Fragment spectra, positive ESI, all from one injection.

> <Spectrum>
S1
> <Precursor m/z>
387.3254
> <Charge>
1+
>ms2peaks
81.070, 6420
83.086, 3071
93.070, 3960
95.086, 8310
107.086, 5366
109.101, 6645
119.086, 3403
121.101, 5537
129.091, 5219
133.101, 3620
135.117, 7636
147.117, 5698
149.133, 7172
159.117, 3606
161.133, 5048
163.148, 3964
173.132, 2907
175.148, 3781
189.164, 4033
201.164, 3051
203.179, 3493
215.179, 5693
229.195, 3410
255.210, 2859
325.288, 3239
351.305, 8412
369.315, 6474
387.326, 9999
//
The ion is C26H43O2+. Class: Steroids and steroid derivatives. Estimated probability 1.00. Elutes at 4.8 min.
Fragment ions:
  m/z 387.326 C26H43O2+ (precursor)
  m/z 369.315 C26H41O+ (H2O lost)
  m/z 351.305 C26H39+ (2 H2O lost)
  m/z 325.288 C24H37+ (C2H6O2 lost)
  m/z 255.210 C19H27+
  m/z 229.195 C17H25+
  m/z 215.179 C16H23+
  m/z 203.179 C15H23+
  m/z 201.164 C15H21+
  m/z 189.164 C14H21+
  m/z 175.148 C13H19+
  m/z 173.132 C13H17+
  m/z 163.148 C12H19+
  m/z 161.133 C12H17+
  m/z 159.117 C12H15+
  m/z 149.133 C11H17+
  m/z 147.117 C11H15+
  m/z 129.091 C7H13O2+
  m/z 119.086 C9H11+
  m/z 109.101 C8H13+
  m/z 107.086 C8H11+
  m/z 95.086 C7H11+
  m/z 93.070 C7H9+
  m/z 83.086 C6H11+
  m/z 81.070 C6H9+

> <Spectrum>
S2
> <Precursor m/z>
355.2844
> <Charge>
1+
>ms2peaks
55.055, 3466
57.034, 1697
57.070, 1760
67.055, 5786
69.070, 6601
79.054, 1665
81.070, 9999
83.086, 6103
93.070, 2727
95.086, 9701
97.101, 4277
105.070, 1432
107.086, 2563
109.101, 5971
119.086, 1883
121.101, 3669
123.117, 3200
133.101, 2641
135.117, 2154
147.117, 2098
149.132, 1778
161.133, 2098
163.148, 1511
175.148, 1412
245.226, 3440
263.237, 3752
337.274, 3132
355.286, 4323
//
Likely formula C21H38O4 ([M+H]+, ion C21H39O4+). Class: Fatty Acyls. Estimated probability 0.95. Elutes at 5.1 min.
Fragment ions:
  m/z 355.286 C21H39O4+ (precursor)
  m/z 337.274 C21H37O3+ (H2O lost)
  m/z 263.237 C18H31O+ (C3H8O3 lost)
  m/z 245.226 C18H29+
  m/z 175.148 C13H19+
  m/z 163.148 C12H19+
  m/z 161.133 C12H17+
  m/z 149.132 C11H17+
  m/z 147.117 C11H15+
  m/z 123.117 C9H15+
  m/z 119.086 C9H11+
  m/z 109.101 C8H13+
  m/z 107.086 C8H11+
  m/z 105.070 C8H9+
  m/z 97.101 C7H13+
  m/z 95.086 C7H11+
  m/z 93.070 C7H9+
  m/z 83.086 C6H11+
  m/z 81.070 C6H9+
  m/z 79.054 C6H7+
  m/z 69.070 C5H9+
  m/z 67.055 C5H7+
  m/z 57.070 C4H9+
  m/z 57.034 C3H5O+
  m/z 55.055 C4H7+

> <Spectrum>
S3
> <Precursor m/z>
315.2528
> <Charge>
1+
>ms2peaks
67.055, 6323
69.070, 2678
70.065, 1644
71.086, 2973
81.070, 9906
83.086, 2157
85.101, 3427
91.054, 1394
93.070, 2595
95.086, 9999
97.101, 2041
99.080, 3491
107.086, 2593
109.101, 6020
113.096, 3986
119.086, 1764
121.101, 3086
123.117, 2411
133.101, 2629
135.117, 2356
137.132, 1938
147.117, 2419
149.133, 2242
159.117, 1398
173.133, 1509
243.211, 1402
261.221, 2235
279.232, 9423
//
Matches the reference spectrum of FA 18:1;O2: C18H34O4, ion [M+H]+. Only the carbons, unsaturation and extra oxygens of the chain are known. Elutes at 4.8 min.
Fragment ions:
  m/z 279.232 C18H31O2+ (2 H2O lost)
  m/z 261.221 C18H29O+ (3 H2O lost)
  m/z 243.211 C18H27+ (H8O4 lost)
  m/z 173.133 C13H17+
  m/z 149.133 C11H17+
  m/z 147.117 C11H15+
  m/z 137.132 C10H17+
  m/z 123.117 C9H15+
  m/z 119.086 C9H11+
  m/z 113.096 C7H13O+
  m/z 109.101 C8H13+
  m/z 107.086 C8H11+
  m/z 99.080 C6H11O+
  m/z 97.101 C7H13+
  m/z 95.086 C7H11+
  m/z 93.070 C7H9+
  m/z 91.054 C7H7+
  m/z 85.101 C6H13+
  m/z 83.086 C6H11+
  m/z 81.070 C6H9+
  m/z 71.086 C5H11+
  m/z 69.070 C5H9+
  m/z 67.055 C5H7+

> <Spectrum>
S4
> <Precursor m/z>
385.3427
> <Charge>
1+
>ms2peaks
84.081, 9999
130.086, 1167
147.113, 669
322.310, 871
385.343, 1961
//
Likely formula C22H44N2O3 ([M+H]+, ion C22H45N2O3+). Class: Carboxylic acids and derivatives. Estimated probability 0.99. Elutes at 5.1 min.
Fragment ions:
  m/z 385.343 C22H45N2O3+ (precursor)
  m/z 322.310 C21H40NO+ (CH5NO2 lost)
  m/z 147.113 C6H15N2O2+
  m/z 130.086 C6H12NO2+
  m/z 84.081 C5H10N+
Candidates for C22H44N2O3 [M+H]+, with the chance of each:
  2-amino-6-(hexadecanoylamino)hexanoic acid, CCCCCCCCCCCCCCCC(=O)NCCCCC(N)C(=O)O, p=0.18
  Lys-C16:0, CCCCCCCCCCCCCCCC(=O)NC(CCCCN)C(=O)O, p=0.12
  none of these, p=0.70

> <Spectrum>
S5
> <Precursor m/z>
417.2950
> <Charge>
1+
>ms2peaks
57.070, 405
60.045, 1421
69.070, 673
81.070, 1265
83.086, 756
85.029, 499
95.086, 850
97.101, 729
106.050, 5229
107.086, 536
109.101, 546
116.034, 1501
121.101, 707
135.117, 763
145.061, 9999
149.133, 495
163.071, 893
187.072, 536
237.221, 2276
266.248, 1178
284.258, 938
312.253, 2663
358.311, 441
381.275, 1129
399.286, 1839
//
Likely formula C21H40N2O6 ([M+H]+, ion C21H41N2O6+). Estimated probability 0.98. Elutes at 5.1 min.
Fragment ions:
  m/z 399.286 C21H39N2O5+ (H2O lost)
  m/z 381.275 C21H37N2O4+ (2 H2O lost)
  m/z 312.253 C18H34NO3+
  m/z 284.258 C17H34NO2+
  m/z 266.248 C17H32NO+
  m/z 237.221 C16H29O+
  m/z 187.072 C7H11N2O4+
  m/z 163.071 C5H11N2O4+
  m/z 149.133 C11H17+
  m/z 145.061 C5H9N2O3+
  m/z 116.034 C4H6NO3+
  m/z 109.101 C8H13+
  m/z 107.086 C8H11+
  m/z 106.050 C3H8NO3+
  m/z 97.101 C7H13+
  m/z 95.086 C7H11+
  m/z 85.029 C4H5O2+
  m/z 83.086 C6H11+
  m/z 81.070 C6H9+
  m/z 69.070 C5H9+
  m/z 60.045 C2H6NO+
  m/z 57.070 C4H9+
Candidates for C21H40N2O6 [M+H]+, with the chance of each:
  CCCCCCCCCCCCCC(O)CC(=O)NCC(=O)NC(CO)C(=O)O (in silico), p=0.15
  CC(C)CCCCCCCCCCC(O)CC(=O)NCC(=O)NC(CO)C(=O)O (in silico), p=0.06
  none of these, p=0.79

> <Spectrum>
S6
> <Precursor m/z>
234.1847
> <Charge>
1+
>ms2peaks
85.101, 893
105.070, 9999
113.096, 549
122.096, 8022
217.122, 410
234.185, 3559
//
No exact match. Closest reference: Phenylethylamide 219.2, CCCCCC(=O)NCCc1ccccc1 ([M+H]+ 220.1696), shifted by +14.0157 (+CH2). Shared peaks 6, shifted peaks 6. Likely C15H23NO, observed as [M+H]+. Probably one more CH2 (methylated form or homolog); the site is not known. Elutes at 4.8 min.
Fragment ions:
  m/z 234.185 C15H24NO+ (precursor)
  m/z 122.096 C8H12N+
  m/z 113.096 C7H13O+
  m/z 105.070 C8H9+

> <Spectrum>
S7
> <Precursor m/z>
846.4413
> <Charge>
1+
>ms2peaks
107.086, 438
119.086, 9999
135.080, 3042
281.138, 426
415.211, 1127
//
Not annotated. Elutes at 4.9 min.

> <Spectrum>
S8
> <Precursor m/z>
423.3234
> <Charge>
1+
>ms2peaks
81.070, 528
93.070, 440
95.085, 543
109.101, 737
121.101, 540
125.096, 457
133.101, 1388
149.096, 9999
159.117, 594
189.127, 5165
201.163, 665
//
The ion is C29H43O2+. Class: Prenol lipids. Estimated probability 0.99. Elutes at 4.8 min.
Fragment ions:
  m/z 201.163 C15H21+
  m/z 189.127 C13H17O+
  m/z 159.117 C12H15+
  m/z 149.096 C10H13O+
  m/z 125.096 C8H13O+
  m/z 109.101 C8H13+
  m/z 95.085 C7H11+
  m/z 93.070 C7H9+
  m/z 81.070 C6H9+

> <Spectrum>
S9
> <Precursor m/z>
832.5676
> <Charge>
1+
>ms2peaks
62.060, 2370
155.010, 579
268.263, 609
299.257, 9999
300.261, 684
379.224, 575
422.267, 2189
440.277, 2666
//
Unknown. Elutes at 4.9 min.

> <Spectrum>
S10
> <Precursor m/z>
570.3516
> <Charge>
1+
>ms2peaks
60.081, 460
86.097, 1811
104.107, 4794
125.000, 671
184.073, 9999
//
[M+H]+ of LPC 22:5, C30H52NO7P (rule-based lipid annotation). Double-bond position and branching are not determined. Elutes at 5.1 min.
Fragment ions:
  m/z 184.073 C5H15NO4P+
  m/z 125.000 C2H6O4P+
  m/z 104.107 C5H14NO+
  m/z 86.097 C5H12N+
  m/z 60.081 C3H10N+

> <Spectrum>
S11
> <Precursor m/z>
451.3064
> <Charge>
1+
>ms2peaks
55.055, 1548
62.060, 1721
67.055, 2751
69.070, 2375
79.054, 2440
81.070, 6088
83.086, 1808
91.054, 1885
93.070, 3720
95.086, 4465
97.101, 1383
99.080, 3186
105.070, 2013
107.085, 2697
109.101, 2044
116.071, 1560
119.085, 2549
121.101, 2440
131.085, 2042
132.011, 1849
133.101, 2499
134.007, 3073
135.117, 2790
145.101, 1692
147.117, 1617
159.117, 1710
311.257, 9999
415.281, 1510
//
The ion is C26H43O6+. Estimated probability 0.95. Elutes at 4.9 min.
Fragment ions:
  m/z 415.281 C26H39O4+ (2 H2O lost)
  m/z 311.257 C19H35O3+
  m/z 159.117 C12H15+
  m/z 147.117 C11H15+
  m/z 145.101 C11H13+
  m/z 131.085 C10H11+
  m/z 119.085 C9H11+
  m/z 109.101 C8H13+
  m/z 107.085 C8H11+
  m/z 105.070 C8H9+
  m/z 99.080 C6H11O+
  m/z 97.101 C7H13+
  m/z 95.086 C7H11+
  m/z 93.070 C7H9+
  m/z 91.054 C7H7+
  m/z 83.086 C6H11+
  m/z 81.070 C6H9+
  m/z 79.054 C6H7+
  m/z 69.070 C5H9+
  m/z 67.055 C5H7+
  m/z 55.055 C4H7+

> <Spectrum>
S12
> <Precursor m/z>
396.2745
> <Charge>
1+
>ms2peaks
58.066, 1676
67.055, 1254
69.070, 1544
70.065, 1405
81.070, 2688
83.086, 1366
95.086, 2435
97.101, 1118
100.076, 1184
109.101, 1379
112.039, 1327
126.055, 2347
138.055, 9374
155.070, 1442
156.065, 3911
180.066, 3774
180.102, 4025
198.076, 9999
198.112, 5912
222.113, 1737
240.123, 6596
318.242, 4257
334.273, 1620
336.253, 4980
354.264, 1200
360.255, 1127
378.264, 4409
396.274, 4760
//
The ion is C22H38NO5+. Estimated probability 0.99. Elutes at 5.0 min.
Fragment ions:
  m/z 396.274 C22H38NO5+ (precursor)
  m/z 378.264 C22H36NO4+ (H2O lost)
  m/z 360.255 C22H34NO3+ (2 H2O lost)
  m/z 354.264 C20H36NO4+ (C2H2O lost)
  m/z 336.253 C20H34NO3+ (C2H4O2 lost)
  m/z 334.273 C21H36NO2+ (CH2O3 lost)
  m/z 318.242 C20H32NO2+ (C2H6O3 lost)
  m/z 240.123 C12H18NO4+
  m/z 222.113 C12H16NO3+
  m/z 198.112 C10H16NO3+
  m/z 198.076 C9H12NO4+
  m/z 180.102 C10H14NO2+
  m/z 180.066 C9H10NO3+
  m/z 156.065 C7H10NO3+
  m/z 155.070 C8H11O3+
  m/z 138.055 C7H8NO2+
  m/z 126.055 C6H8NO2+
  m/z 112.039 C5H6NO2+
  m/z 109.101 C8H13+
  m/z 100.076 C5H10NO+
  m/z 97.101 C7H13+
  m/z 95.086 C7H11+
  m/z 83.086 C6H11+
  m/z 81.070 C6H9+
  m/z 70.065 C4H8N+
  m/z 69.070 C5H9+
  m/z 67.055 C5H7+
  m/z 58.066 C3H8N+

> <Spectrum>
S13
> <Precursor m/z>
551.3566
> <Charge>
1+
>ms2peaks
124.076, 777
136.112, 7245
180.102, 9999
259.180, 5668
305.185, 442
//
Not annotated. Elutes at 4.9 min.

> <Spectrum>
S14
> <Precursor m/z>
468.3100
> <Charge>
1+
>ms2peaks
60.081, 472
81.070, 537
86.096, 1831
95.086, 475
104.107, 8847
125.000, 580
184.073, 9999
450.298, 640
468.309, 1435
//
Fragments are those of a lysophosphatidylcholine. Mass fits LPC 14:0, C22H46NO7P, as [M+H]+. Branching and the place of the chain on the backbone are not determined. Elutes at 4.8 min.
Fragment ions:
  m/z 468.309 C22H47NO7P+ (precursor)
  m/z 450.298 C22H45NO6P+ (H2O lost)
  m/z 184.073 C5H15NO4P+
  m/z 125.000 C2H6O4P+
  m/z 104.107 C5H14NO+
  m/z 95.086 C7H11+
  m/z 86.096 C5H12N+
  m/z 81.070 C6H9+
  m/z 60.081 C3H10N+

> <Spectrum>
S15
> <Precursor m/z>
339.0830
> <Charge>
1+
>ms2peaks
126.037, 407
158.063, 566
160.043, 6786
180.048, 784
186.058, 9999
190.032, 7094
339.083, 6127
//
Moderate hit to Pyochelin Methyl Ester, COC(=O)C1CSC(C2CSC(c3ccccc3O)=N2)N1C; C15H18N2O3S2 as [M+H]+. The formula is firmer than the structure. Compound class: Carboxylic acids and derivatives. Elutes at 5.1 min.
Fragment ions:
  m/z 339.083 C15H19N2O3S2+ (precursor)
  m/z 190.032 C10H8NOS+
  m/z 186.058 C8H12NO2S+
  m/z 180.048 C9H10NOS+
  m/z 160.043 C6H10NO2S+
  m/z 158.063 C7H12NOS+
  m/z 126.037 C6H8NS+

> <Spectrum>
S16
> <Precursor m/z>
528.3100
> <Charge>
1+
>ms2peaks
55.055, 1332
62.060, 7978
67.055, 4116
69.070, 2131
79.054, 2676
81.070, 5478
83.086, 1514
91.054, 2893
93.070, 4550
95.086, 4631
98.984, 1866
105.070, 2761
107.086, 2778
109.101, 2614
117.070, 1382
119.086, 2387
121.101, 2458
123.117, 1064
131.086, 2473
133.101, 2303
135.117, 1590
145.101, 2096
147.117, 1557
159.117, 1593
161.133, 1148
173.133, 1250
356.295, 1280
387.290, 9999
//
LPE 22:5, C27H46NO7P, [M+H]+; lysophosphatidylethanolamine by its class-specific fragments. Double-bond position and branching are not determined. Elutes at 5.1 min.
Fragment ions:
  m/z 387.290 C25H39O3+
  m/z 356.295 C24H38NO+
  m/z 173.133 C13H17+
  m/z 161.133 C12H17+
  m/z 159.117 C12H15+
  m/z 147.117 C11H15+
  m/z 145.101 C11H13+
  m/z 131.086 C10H11+
  m/z 123.117 C9H15+
  m/z 119.086 C9H11+
  m/z 117.070 C9H9+
  m/z 109.101 C8H13+
  m/z 107.086 C8H11+
  m/z 105.070 C8H9+
  m/z 98.984 H4O4P+
  m/z 95.086 C7H11+
  m/z 93.070 C7H9+
  m/z 91.054 C7H7+
  m/z 83.086 C6H11+
  m/z 81.070 C6H9+
  m/z 79.054 C6H7+
  m/z 69.070 C5H9+
  m/z 67.055 C5H7+
  m/z 62.060 C2H8NO+
  m/z 55.055 C4H7+

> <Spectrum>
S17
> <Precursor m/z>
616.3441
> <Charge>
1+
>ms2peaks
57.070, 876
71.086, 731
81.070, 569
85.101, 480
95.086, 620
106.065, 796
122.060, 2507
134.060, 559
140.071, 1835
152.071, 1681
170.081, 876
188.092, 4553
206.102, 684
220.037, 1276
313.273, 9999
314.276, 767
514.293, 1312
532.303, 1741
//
Likely formula C27H54NO12P ([M+H]+, ion C27H55NO12P+). Class: Glycerophospholipids. Estimated probability 0.95. Elutes at 5.0 min.
Fragment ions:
  m/z 532.303 C26H47NO8P+ (CH8O4 lost)
  m/z 514.293 C26H45NO7P+
  m/z 313.273 C19H37O3+
  m/z 220.037 C7H11NO5P+
  m/z 206.102 C8H16NO5+
  m/z 188.092 C8H14NO4+
  m/z 170.081 C8H12NO3+
  m/z 152.071 C8H10NO2+
  m/z 140.071 C7H10NO2+
  m/z 134.060 C8H8NO+
  m/z 122.060 C7H8NO+
  m/z 106.065 C7H8N+
  m/z 95.086 C7H11+
  m/z 85.101 C6H13+
  m/z 81.070 C6H9+
  m/z 71.086 C5H11+
  m/z 57.070 C4H9+
Candidates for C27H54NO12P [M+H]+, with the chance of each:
  CCCCCCCCCCCCCCCC(=O)OCC(O)COP(=O)(O)OCCNCC1(O)OCC(O)C(O)C1O, p=0.24
  CCCCCCCCCCCCCCCC(=O)OC(CO)COP(=O)(O)OCCNCC1(O)OCC(O)C(O)C1O, p=0.09
  none of these, p=0.67

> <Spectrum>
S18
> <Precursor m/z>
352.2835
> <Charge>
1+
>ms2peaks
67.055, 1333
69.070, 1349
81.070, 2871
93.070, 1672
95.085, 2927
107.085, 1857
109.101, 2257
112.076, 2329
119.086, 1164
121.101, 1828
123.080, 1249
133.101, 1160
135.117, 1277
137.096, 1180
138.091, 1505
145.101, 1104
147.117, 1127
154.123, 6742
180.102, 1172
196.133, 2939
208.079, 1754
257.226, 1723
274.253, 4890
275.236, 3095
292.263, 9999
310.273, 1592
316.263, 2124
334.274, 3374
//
The ion is C21H38NO3+. Estimated probability 0.99. Elutes at 4.8 min.
Fragment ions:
  m/z 334.274 C21H36NO2+ (H2O lost)
  m/z 316.263 C21H34NO+ (2 H2O lost)
  m/z 310.273 C19H36NO2+ (C2H2O lost)
  m/z 292.263 C19H34NO+ (C2H4O2 lost)
  m/z 275.236 C19H31O+ (C2H7NO2 lost)
  m/z 274.253 C19H32N+ (C2H6O3 lost)
  m/z 257.226 C19H29+ (C2H9NO3 lost)
  m/z 196.133 C11H18NO2+
  m/z 180.102 C10H14NO2+
  m/z 154.123 C9H16NO+
  m/z 147.117 C11H15+
  m/z 145.101 C11H13+
  m/z 138.091 C8H12NO+
  m/z 137.096 C9H13O+
  m/z 123.080 C8H11O+
  m/z 119.086 C9H11+
  m/z 112.076 C6H10NO+
  m/z 109.101 C8H13+
  m/z 107.085 C8H11+
  m/z 95.085 C7H11+
  m/z 93.070 C7H9+
  m/z 81.070 C6H9+
  m/z 69.070 C5H9+
  m/z 67.055 C5H7+

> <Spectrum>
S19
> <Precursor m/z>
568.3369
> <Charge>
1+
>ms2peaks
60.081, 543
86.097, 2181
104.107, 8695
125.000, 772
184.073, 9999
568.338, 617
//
[M+H]+ of LPC 22:6, C30H50NO7P (rule-based lipid annotation). Double-bond position and branching are not determined. Elutes at 5.0 min.
Fragment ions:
  m/z 568.338 C30H51NO7P+ (precursor)
  m/z 184.073 C5H15NO4P+
  m/z 125.000 C2H6O4P+
  m/z 104.107 C5H14NO+
  m/z 86.097 C5H12N+
  m/z 60.081 C3H10N+

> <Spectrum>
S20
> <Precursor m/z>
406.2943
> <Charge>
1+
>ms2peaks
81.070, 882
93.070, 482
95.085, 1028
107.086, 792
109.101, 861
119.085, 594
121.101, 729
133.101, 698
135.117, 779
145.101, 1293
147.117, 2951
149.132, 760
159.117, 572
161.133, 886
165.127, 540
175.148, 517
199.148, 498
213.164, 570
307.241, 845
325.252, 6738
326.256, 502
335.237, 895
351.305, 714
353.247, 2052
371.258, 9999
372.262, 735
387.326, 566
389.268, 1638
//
Likely formula C24H36O4 ([M+NH4]+, ion C24H40NO4+). Estimated probability 0.94. Elutes at 4.8 min.
Fragment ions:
  m/z 389.268 C24H37O4+ (NH3 lost)
  m/z 371.258 C24H35O3+ (H2O + NH3 lost)
  m/z 353.247 C24H33O2+ (2 H2O + NH3 lost)
  m/z 335.237 C24H31O+ (H9NO3 lost)
  m/z 325.252 C23H33O+ (CH7NO3 lost)
  m/z 307.241 C23H31+ (CH9NO4 lost)
  m/z 213.164 C16H21+
  m/z 199.148 C15H19+
  m/z 175.148 C13H19+
  m/z 165.127 C11H17O+
  m/z 161.133 C12H17+
  m/z 159.117 C12H15+
  m/z 149.132 C11H17+
  m/z 147.117 C11H15+
  m/z 145.101 C11H13+
  m/z 119.085 C9H11+
  m/z 109.101 C8H13+
  m/z 107.086 C8H11+
  m/z 95.085 C7H11+
  m/z 93.070 C7H9+
  m/z 81.070 C6H9+
Candidates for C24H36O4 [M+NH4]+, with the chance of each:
  3,12-Diketocholanic acid, CC(CCC(=O)O)C1CCC2C3CCC4CC(=O)CCC4(C)C3CC(=O)C12C, p=0.45
  3,7-Diketocholanic acid, CC(CCC(=O)O)C1CCC2C3C(=O)CC4CC(=O)CCC4(C)C3CCC12C, p=0.07
  none of these, p=0.48

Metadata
Organism: Homo sapiens
MS platform: Q Exactive
Method: C18 positive ESI, Q Exactive
Clinical group: healthy
Material: feces
Extract: ethanol-water (9:1)
Study: Amerindians UrbanizationGradient
